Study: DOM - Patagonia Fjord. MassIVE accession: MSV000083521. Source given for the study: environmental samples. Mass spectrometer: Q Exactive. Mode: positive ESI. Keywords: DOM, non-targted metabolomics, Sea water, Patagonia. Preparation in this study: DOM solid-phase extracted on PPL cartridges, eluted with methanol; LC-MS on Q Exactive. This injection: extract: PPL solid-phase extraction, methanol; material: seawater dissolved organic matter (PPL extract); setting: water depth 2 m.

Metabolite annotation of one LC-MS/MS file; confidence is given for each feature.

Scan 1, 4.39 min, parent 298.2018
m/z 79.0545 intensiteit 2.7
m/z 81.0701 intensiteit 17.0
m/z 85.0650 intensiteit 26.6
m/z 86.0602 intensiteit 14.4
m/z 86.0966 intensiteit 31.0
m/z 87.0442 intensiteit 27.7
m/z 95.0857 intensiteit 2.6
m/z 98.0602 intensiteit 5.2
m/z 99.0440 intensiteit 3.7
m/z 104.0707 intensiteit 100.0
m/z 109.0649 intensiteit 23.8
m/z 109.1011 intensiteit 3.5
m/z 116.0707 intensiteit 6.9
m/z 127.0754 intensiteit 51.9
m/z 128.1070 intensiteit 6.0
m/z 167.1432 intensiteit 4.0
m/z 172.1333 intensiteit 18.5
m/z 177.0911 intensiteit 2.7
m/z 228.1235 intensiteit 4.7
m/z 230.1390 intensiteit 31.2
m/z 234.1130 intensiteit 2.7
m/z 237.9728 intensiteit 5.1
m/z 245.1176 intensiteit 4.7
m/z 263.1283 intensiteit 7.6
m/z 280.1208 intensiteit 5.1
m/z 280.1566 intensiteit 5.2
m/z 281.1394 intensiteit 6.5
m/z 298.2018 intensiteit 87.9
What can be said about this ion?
Ion formula C16H28NO4+; adduct and structure open. Estimated probability 0.99.

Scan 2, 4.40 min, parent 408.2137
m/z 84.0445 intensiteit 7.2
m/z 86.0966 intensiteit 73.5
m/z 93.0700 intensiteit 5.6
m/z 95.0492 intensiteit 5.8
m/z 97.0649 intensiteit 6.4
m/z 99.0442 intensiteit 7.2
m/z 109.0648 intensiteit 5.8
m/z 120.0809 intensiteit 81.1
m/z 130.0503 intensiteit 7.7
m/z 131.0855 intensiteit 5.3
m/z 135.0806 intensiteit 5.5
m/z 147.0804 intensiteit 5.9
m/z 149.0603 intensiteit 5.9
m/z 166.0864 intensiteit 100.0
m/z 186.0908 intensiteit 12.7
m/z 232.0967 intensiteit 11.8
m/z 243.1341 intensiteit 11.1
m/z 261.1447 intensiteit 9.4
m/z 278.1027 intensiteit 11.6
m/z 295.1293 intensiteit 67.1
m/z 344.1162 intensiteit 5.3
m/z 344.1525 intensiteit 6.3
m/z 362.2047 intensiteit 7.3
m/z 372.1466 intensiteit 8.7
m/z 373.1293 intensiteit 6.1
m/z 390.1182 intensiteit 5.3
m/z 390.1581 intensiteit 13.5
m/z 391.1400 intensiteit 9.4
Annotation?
No annotation.

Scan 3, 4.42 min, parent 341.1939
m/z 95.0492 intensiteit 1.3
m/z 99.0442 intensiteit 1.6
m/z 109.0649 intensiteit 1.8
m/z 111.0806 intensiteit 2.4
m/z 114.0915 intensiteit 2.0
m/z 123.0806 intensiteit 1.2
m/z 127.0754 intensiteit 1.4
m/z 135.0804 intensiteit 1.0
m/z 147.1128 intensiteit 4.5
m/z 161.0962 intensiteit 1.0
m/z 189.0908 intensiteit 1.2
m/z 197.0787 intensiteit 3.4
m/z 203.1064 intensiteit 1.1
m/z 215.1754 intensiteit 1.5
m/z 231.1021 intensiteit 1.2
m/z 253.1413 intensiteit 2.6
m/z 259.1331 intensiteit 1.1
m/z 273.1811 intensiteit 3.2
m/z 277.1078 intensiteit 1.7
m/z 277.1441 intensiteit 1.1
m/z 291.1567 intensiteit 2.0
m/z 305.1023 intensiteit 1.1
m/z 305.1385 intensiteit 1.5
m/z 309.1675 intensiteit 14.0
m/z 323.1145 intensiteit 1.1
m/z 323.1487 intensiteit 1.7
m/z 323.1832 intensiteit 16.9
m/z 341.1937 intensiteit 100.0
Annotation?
Likely formula C16H30O6 ([M+Na]+, ion C16H30NaO6+). Estimated probability 0.97.

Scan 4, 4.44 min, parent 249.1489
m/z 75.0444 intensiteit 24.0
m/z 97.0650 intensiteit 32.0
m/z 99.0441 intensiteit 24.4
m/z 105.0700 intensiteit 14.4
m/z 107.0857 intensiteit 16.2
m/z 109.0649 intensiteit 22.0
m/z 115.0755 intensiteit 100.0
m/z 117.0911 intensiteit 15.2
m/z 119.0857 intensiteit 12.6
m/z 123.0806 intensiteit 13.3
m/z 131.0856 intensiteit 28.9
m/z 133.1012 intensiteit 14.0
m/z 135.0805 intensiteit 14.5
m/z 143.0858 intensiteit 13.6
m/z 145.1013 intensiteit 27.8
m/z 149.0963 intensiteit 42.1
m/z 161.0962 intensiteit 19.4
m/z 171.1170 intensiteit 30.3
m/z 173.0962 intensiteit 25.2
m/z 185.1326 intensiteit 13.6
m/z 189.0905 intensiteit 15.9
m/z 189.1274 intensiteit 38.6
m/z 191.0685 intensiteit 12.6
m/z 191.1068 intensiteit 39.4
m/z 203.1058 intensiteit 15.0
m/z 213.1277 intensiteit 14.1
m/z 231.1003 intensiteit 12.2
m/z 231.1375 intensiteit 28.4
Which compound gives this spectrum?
No annotation.

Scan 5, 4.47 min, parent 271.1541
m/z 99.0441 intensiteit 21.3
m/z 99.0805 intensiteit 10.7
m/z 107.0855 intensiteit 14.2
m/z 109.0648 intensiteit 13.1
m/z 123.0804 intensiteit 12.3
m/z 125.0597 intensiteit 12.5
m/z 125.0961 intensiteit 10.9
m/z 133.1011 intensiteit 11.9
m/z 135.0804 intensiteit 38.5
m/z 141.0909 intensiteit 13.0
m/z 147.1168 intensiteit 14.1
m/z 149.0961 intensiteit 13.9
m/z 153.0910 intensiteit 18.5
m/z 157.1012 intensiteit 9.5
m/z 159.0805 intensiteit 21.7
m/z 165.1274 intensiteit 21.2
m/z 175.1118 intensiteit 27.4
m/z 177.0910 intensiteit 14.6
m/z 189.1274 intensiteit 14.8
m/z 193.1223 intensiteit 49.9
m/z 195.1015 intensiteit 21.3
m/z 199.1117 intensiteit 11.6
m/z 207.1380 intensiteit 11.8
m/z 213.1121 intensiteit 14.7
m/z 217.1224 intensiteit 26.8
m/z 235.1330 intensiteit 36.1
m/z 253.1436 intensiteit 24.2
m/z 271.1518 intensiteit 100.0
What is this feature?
No annotation.

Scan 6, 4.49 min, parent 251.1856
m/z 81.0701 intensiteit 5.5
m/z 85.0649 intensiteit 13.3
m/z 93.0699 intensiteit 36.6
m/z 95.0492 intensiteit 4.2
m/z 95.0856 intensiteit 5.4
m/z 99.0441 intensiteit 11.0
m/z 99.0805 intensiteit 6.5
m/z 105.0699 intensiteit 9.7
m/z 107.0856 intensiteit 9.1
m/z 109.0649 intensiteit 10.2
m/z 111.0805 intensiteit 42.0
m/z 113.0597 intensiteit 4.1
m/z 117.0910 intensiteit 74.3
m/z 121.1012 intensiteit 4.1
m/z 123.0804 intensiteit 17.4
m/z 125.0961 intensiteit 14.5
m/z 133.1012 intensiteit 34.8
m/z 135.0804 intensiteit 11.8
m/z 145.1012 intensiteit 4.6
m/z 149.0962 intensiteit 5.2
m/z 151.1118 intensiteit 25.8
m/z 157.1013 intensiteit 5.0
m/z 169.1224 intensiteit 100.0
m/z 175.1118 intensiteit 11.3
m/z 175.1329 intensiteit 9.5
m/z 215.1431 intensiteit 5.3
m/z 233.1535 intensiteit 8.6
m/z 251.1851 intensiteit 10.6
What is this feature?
Fragment formulas: 169.1224 C10H17O2+, 117.0910 C6H13O2+, 111.0805 C7H11O+. Likely formula C12H26O5 ([M+H]+, ion C12H27O5+). Estimated probability 0.99.

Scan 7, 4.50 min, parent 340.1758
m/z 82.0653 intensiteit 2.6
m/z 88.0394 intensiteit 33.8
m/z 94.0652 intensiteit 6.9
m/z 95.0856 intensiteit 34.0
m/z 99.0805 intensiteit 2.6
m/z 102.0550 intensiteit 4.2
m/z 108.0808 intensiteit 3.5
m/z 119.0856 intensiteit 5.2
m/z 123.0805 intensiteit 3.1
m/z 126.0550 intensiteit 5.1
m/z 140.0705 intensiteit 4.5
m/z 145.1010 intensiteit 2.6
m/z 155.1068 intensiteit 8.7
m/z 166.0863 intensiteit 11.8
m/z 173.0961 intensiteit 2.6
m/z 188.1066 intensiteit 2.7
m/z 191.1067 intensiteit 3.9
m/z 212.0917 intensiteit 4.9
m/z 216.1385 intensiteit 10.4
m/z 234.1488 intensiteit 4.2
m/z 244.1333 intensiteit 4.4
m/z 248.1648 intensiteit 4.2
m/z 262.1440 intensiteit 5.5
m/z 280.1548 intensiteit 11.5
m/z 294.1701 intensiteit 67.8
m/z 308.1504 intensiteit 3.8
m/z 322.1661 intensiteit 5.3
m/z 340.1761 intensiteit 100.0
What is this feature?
Likely formula C17H25NO6 ([M+H]+, ion C17H26NO6+). Likely class: Carboxylic acids and derivatives. Estimated probability 0.93.

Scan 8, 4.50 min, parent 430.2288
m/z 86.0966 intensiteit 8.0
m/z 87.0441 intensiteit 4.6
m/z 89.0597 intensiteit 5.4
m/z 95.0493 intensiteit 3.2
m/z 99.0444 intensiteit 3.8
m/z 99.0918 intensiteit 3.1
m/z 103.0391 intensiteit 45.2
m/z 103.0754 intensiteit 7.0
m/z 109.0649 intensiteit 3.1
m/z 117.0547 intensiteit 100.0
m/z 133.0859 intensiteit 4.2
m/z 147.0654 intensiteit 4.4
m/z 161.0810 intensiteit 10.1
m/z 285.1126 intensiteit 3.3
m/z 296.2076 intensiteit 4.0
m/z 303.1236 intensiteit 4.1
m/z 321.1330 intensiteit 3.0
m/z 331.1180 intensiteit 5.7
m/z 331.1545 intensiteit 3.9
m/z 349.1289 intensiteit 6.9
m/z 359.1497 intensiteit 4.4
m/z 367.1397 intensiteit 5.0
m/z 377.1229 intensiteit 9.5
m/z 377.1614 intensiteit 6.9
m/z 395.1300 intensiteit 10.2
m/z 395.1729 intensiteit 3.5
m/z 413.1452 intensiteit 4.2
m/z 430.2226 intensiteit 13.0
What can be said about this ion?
Likely formula C17H32O11 ([M+NH4]+, ion C17H36NO11+). Likely class: Carboxylic acids and derivatives. Estimated probability 0.97.
Chance of each structure for C17H32O11 [M+NH4]+: 0.44 COC(=O)COCCOCCOCCOCCOCCOCCOCC(=O)O; 0.56 none of these
